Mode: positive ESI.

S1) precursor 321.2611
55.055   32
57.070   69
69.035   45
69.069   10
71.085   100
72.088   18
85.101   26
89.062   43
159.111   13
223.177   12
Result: Likely formula C17H36O5 ([M+H]+, ion C17H37O5+). Class: Organooxygen compounds. Eluted at 2.3 min.
Ranked candidates for C17H36O5 [M+H]+: 2-[2-[2-(2-nonoxyethoxy)ethoxy]ethoxy]ethanol, CCCCCCCCCOCCOCCOCCOCCO: 36%; 2-[2-[2-[2-(6-methyloctoxy)ethoxy]ethoxy]ethoxy]ethanol, CCC(C)CCCCCOCCOCCOCCOCCO: 13%; not listed: 51%

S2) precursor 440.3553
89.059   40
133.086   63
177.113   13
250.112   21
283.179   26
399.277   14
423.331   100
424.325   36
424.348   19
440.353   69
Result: Fragments: 424.325 C21H46NO7+, 423.331 C22H47O7+, 177.113 C8H17O4+, 133.086 C6H13O3+, 89.059 C4H9O2+. Ion formula C22H50NO7+; adduct and structure open. Class: Organooxygen compounds. Eluted at 2.4 min.

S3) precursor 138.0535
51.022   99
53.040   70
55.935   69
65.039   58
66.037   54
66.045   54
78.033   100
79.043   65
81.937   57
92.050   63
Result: Main product ions: 92.050 C6H6N+, 78.033 C5H4N+, 53.040 C4H5+, 51.022 C4H3+. Ion formula C7H8NO2+; adduct and structure open. Class: Pyridines and derivatives. Eluted at 0.2 min.

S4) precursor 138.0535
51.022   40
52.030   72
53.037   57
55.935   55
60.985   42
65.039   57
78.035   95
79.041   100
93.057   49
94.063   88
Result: Assigned ions: 78.035 C5H4N+, 65.039 C5H5+, 53.037 C4H5+. Ion formula C7H8NO2+; adduct and structure open. Class: Pyridines and derivatives. Eluted at 0.1 min.

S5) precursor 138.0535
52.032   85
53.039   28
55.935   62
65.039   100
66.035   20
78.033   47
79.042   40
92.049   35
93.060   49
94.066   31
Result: Ion formula C7H8NO2+; adduct and structure open. Class: Pyridines and derivatives. Eluted at 0.3 min.

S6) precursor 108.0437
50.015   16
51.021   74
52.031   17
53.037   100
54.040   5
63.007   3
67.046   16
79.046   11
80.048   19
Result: Assigned ions: 80.048 C5H6N+, 53.037 C4H5+. Ion formula C6H6NO+; adduct and structure open. Eluted at 0.8 min.

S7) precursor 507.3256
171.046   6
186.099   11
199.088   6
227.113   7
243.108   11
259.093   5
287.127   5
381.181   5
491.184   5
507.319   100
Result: Unknown. Eluted at 2.6 min.

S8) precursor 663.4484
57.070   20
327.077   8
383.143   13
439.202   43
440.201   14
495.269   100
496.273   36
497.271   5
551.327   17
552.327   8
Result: Assigned ions: 551.327 C34H48O4P+, 495.269 C30H40O4P+, 439.202 C26H32O4P+, 383.143 C22H24O4P+. [M+H]+ of C42H63O4P. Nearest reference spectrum Tris(2,4-di-tert-butylphenyl)phosphate, CC(C)(C)c1ccc(OP(=O)(Oc2ccc(C(C)(C)C)cc2C(C)(C)C)Oc2ccc(C(C)(C)C)cc2C(C)(C)C)c(C(C)(C)C)c1; the fit is partial, so an isomer is as likely. Eluted at 3.8 min.

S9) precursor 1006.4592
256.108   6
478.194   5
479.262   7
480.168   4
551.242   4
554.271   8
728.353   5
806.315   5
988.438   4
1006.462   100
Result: No annotation. Eluted at 1.6 min.

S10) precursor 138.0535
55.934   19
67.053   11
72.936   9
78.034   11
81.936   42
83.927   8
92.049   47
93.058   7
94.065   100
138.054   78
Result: Fragments: 94.065 C6H8N+, 92.049 C6H6N+, 78.034 C5H4N+, 67.053 C5H7+. Ion formula C7H8NO2+; adduct and structure open. Class: Pyridines and derivatives. Eluted at 0.2 min.

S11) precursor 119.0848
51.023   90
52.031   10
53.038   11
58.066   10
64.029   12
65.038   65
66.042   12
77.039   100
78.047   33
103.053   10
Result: Ion formula C9H11+; adduct and structure open. Eluted at 2.2 min.

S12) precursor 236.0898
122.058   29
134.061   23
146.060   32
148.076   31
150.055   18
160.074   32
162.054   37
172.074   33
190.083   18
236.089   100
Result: Assigned ions: 172.074 C11H10NO+, 162.054 C9H8NO2+, 160.074 C10H10NO+, 146.060 C9H8NO+. Likely formula C12H13NO4 ([M+H]+, ion C12H14NO4+). Eluted at 0.8 min.

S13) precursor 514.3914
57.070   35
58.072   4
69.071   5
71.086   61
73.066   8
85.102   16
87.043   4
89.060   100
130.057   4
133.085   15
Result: Assigned ions: 133.085 C6H13O3+, 89.060 C4H9O2+, 85.102 C6H13+, 71.086 C5H11+, 69.071 C5H9+, 57.070 C4H9+. Likely formula C25H52O9 ([M+NH4]+, ion C25H56NO9+). Class: Organooxygen compounds. Eluted at 2.2 min.
Ranked candidates for C25H52O9 [M+NH4]+: CCCCCCCCCOCCOCCOCCOCCOCCOCCOCCOCCO: 46%; CC(C)CCCCCCOCCOCCOCCOCCOCCOCCOCCOCCO (in silico): 3%; not listed: 51%

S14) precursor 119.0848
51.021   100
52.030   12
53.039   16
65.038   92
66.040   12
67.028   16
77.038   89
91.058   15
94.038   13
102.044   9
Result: Assigned ions: 77.038 C6H5+, 65.038 C5H5+, 51.021 C4H3+. Ion formula C9H11+; adduct and structure open. Eluted at 2.2 min.

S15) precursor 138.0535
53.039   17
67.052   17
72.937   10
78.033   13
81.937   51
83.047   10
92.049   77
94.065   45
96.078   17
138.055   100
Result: Fragment formulas: 94.065 C6H8N+, 92.049 C6H6N+, 78.033 C5H4N+, 53.039 C4H5+. Ion formula C7H8NO2+; adduct and structure open. Class: Pyridines and derivatives. Eluted at 0.1 min.

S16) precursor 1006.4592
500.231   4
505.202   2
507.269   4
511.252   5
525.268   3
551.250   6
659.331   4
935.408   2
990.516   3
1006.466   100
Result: Unassigned. Eluted at 1.6 min.

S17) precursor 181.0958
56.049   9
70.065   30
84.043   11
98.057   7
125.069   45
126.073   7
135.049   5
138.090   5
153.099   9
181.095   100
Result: Peaks explained: 125.069 C6H9N2O+, 70.065 C4H8N+. Ion formula C9H13N2O2+; adduct and structure open. Eluted at 0.4 min.

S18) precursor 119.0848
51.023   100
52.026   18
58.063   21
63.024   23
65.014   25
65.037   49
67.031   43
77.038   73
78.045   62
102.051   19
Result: Fragments: 77.038 C6H5+, 65.037 C5H5+, 63.024 C5H3+, 51.023 C4H3+. Ion formula C9H11+; adduct and structure open. Eluted at 2.1 min.

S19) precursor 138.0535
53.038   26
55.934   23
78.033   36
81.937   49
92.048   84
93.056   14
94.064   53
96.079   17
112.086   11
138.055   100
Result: Fragments: 94.064 C6H8N+, 92.048 C6H6N+, 78.033 C5H4N+, 53.038 C4H5+. Ion formula C7H8NO2+; adduct and structure open. Class: Pyridines and derivatives. Eluted at 0.2 min.

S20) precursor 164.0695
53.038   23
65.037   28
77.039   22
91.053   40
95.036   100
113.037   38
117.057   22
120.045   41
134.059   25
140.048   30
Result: Assigned ions: 134.059 C8H8NO+, 120.045 C7H6NO+, 91.053 C7H7+, 53.038 C4H5+. Likely formula C9H9NO2 ([M+H]+, ion C9H10NO2+). Eluted at 1.1 min.

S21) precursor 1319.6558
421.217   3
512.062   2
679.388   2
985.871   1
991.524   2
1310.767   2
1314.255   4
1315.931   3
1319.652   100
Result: No annotation. Eluted at 1.8 min.

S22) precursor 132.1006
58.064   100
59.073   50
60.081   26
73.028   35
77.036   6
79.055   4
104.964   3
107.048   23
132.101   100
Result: Peaks explained: 73.028 C3H5O2+, 58.064 C3H8N+. Likely formula C6H13NO2 ([M+H]+, ion C6H14NO2+). Eluted at 0.2 min.
Ranked candidates for C6H13NO2 [M+H]+: Beta-alanine betaine, C[N+](C)(C)CCC(=O)[O-]: 56%; not listed: 44%

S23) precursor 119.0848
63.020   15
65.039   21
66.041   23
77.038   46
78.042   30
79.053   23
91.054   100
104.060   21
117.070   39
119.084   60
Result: Assigned ions: 91.054 C7H7+, 79.053 C6H7+, 77.038 C6H5+. Ion formula C9H11+; adduct and structure open. May be an in-source fragment. Eluted at 2.2 min.

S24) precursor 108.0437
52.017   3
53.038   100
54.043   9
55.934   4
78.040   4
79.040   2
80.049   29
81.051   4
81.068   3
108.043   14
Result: Assigned ions: 80.049 C5H6N+, 53.038 C4H5+. Ion formula C6H6NO+; adduct and structure open. Eluted at 0.8 min.

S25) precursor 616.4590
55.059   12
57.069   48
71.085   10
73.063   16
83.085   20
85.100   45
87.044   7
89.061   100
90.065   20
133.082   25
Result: Fragment formulas: 89.061 C4H9O2+, 57.069 C4H9+. Likely formula C30H62O11 ([M+NH4]+, ion C30H66NO11+). Class: Organooxygen compounds. Eluted at 2.3 min.
Ranked candidates for C30H62O11 [M+NH4]+: CCCCCCCCCCOCCOCCOCCOCCOCCOCCOCCOCCOCCOCCO: 46%; not listed: 54%

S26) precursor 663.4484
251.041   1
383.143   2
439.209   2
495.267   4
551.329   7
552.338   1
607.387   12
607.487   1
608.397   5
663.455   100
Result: Neutral losses: C4H8 (butene) to 607.387. Level 3: C42H63O4P | [M+H]+ | Tris(2,4-di-tert-butylphenyl)phosphate or isomer | CC(C)(C)c1ccc(OP(=O)(Oc2ccc(C(C)(C)C)cc2C(C)(C)C)Oc2ccc(C(C)(C)C)cc2C(C)(C)C)c(C(C)(C)C)c1. Eluted at 3.8 min.

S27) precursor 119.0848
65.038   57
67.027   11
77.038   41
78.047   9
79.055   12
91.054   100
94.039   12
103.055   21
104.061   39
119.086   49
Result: Peaks explained: 103.055 C8H7+, 91.054 C7H7+, 77.038 C6H5+, 65.038 C5H5+. Ion formula C9H11+; adduct and structure open. Class: Benzene and substituted derivatives. Eluted at 2.2 min.

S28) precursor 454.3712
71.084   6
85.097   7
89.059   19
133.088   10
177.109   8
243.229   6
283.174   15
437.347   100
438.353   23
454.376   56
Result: Peaks explained: 437.347 C23H49O7+, 283.174 C12H27O7+, 89.059 C4H9O2+. Likely formula C23H48O7 ([M+NH4]+, ion C23H52NO7+). Class: Organooxygen compounds. Eluted at 2.5 min.
Ranked candidates for C23H48O7 [M+NH4]+: CCCCCCCCCCCOCCOCCOCCOCCOCCOCCO: 50%; not listed: 50%

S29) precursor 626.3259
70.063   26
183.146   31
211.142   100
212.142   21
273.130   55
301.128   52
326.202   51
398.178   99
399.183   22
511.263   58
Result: Main product ions: 326.202 C11H28N5O6+, 70.063 C4H8N+. Likely formula C31H43N7O7 ([M+H]+, ion C31H44N7O7+). Eluted at 1.7 min.

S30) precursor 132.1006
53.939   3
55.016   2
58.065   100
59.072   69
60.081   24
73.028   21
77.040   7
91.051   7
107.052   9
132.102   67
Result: Likely formula C6H13NO2 ([M+H]+, ion C6H14NO2+). Eluted at 0.3 min.
Ranked candidates for C6H13NO2 [M+H]+: Beta-alanine betaine, C[N+](C)(C)CCC(=O)[O-]: 56%; not listed: 44%

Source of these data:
Source: Antarctic bacteria
Acquired on: Agilent QTOF
Sample: treatment: untreated control; medium: SBD
Title: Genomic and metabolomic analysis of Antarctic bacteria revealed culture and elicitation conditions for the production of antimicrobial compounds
